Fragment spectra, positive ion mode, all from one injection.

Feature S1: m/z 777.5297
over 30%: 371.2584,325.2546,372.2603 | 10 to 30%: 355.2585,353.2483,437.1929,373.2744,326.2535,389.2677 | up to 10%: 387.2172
The ion is C48H73O8+. Likely class: Steroids and steroid derivatives. This ion alone may not settle the call. Elutes at 5.9 min.
Peaks:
- 353.2483 = C24H33O2+
- 371.2584 = C24H35O3+
- 373.2744 = C24H37O3+
- 387.2172 = C23H31O5+
- 389.2677 = C24H37O4+

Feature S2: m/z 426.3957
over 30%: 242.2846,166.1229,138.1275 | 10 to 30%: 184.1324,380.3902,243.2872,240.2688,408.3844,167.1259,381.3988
Ion C26H52NO3+, likely [M+H]+ of C26H51NO3; structure open. Likely class: Fatty Acyls. Elutes at 8.7 min.
Possible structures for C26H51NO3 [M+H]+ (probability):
- 18% CCCCCCCCCCCCCCCCNC(=O)CCCCCCCCC(=O)O (in silico)
- 82% none of these
Peaks:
- 138.1275 = C9H16N+
- 166.1229 = C10H16NO+
- 184.1324 = C10H18NO2+
- 240.2688 = C16H34N+ (loss of C10H18O3)
- 242.2846 = C16H36N+ (loss of C10H16O3)
- 380.3902 = C25H50NO+ (loss of CH2O2)
- 408.3844 = C26H50NO2+ (loss of H2O)

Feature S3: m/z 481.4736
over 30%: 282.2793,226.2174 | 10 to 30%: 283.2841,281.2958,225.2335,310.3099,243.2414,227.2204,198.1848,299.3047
Ion C30H61N2O2+, likely [M+H]+ of C30H60N2O2; structure open. Elutes at 10.1 min.
Possible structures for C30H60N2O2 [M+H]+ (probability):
- 18% CCCCCCCCCCCCCCCC(=O)NCCNC(=O)CCCCCCCCCCC (in silico)
- 82% none of these
Peaks:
- 198.1848 = C12H24NO+
- 226.2174 = C14H28NO+
- 281.2958 = C18H37N2+
- 282.2793 = C18H36NO+ (loss of C12H25NO)
- 299.3047 = C18H39N2O+ (loss of C12H22O)
- 310.3099 = C20H40NO+ (loss of C10H21NO)

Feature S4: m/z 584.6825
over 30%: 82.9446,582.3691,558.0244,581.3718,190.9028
Not annotated. Elutes at 11.1 min.

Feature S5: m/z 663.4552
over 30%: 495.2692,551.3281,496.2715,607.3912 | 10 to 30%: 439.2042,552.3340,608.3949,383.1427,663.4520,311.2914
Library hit: Tris(2,4-di-tert-butylphenyl)phosphate; C42H63O4P; [M+H]+; CC(C)(C)c1ccc(OP(=O)(Oc2ccc(C(C)(C)C)cc2C(C)(C)C)Oc2ccc(C(C)(C)C)cc2C(C)(C)C)c(C(C)(C)C)c1. A positional isomer or stereoisomer could give the same spectrum. Elutes at 11.3 min.
Peaks:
- 439.2042 = C26H32O4P+
- 551.3281 = C34H48O4P+ (loss of C8H16)
- 607.3912 = C38H56O4P+ (loss of C4H8)
- 663.4520 = precursor

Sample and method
Organism: Acinonyx jubatus
Instrument: maXis
Preparation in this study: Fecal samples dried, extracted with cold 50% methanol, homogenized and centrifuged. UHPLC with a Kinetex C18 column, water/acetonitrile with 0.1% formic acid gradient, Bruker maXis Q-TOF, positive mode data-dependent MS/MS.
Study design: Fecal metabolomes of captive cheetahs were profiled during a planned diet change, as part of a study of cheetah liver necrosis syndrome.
Sample: extract: 50% methanol; method: C18 UHPLC, maXis Q-TOF, positive mode; treatment: diet transition phase 2; material: feces
Project: SEED - Cheetah diet / livers necrosis study - Ion Identity Networking
Repository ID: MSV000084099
